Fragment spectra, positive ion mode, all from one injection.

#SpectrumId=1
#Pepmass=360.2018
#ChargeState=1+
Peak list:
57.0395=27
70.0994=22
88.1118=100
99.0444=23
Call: Composition C17H30NO7+; not identified further. Another ion of the same compound would help confirm this. It comes off at 385 s. Energy setting: 30.
Peak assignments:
88.1118 C5H14N+
99.0444 C5H7O2+

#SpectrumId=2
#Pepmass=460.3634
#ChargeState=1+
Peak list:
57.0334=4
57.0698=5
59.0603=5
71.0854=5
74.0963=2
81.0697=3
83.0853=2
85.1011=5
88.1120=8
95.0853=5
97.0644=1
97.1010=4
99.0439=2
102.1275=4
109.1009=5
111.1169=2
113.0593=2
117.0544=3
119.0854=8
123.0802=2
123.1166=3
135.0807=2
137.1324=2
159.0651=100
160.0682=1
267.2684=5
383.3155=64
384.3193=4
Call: Composition C25H50NO6+; not identified further. Class: Glycerolipids. It comes off at 389 s. Energy setting: 30.
Peak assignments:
57.0334 C3H5O+
57.0698 C4H9+
71.0854 C5H11+
85.1011 C6H13+
95.0853 C7H11+
97.1010 C7H13+
109.1009 C8H13+
119.0854 C9H11+
159.0651 C7H11O4+
267.2684 C18H35O+
383.3155 C23H43O4+ (C2H7NO2 lost)

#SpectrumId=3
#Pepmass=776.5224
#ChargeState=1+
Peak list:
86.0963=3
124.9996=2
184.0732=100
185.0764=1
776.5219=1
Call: Likely formula C44H74NO8P ([M+H]+, ion C44H75NO8P+). Class: Glycerophospholipids. It comes off at 389 s. Energy setting: 30.
Peak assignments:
184.0732 C5H15NO4P+
776.5219 C44H75NO8P+ (precursor)

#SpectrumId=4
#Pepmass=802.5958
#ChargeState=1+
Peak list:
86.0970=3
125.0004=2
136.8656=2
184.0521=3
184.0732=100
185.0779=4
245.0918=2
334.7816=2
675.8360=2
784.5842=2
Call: Lipid PC 36:2;O (C44H84NO9P, [M+H]+); chains and positions are not fixed. It comes off at 386 s. Energy setting: 30.
Peak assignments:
184.0732 C5H15NO4P+

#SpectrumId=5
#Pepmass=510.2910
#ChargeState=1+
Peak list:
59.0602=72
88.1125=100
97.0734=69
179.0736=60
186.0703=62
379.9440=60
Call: Not annotated. It comes off at 379 s. Energy setting: 30.

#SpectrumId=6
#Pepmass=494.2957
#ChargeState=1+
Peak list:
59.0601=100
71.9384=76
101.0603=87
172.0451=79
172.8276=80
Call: No confident match or formula. It comes off at 390 s. Energy setting: 30.

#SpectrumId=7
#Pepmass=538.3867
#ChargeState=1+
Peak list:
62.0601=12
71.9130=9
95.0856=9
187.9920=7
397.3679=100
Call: Lipid: LPE 22:0 (C27H56NO7P, [M+H]+). The spectrum gives chain length, not branching or attachment site. It comes off at 390 s. Energy setting: 30.
Peak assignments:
62.0601 C2H8NO+
95.0856 C7H11+
397.3679 C25H49O3+

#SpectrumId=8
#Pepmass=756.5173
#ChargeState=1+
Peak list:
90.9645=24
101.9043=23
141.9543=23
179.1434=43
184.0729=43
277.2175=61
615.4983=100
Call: Composition C41H75NO9P+; not identified further. Class: Glycerophospholipids. It comes off at 391 s. Energy setting: 30.
Peak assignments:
179.1434 C12H19O+
184.0729 C5H15NO4P+
615.4983 C39H67O5+

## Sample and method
Sample origin: Caenorhabditis elegans
Mass spectrometer: Thermo Orbitrap ID-X Tribrid
Material: whole worms (day 1 adults)
Medium: NGM plates with OP50, 51 mM NaCl
Time: day 1 adult
Method: positive mode lipidomics, C18
Genotype: osm-8(dr170) mutant
Run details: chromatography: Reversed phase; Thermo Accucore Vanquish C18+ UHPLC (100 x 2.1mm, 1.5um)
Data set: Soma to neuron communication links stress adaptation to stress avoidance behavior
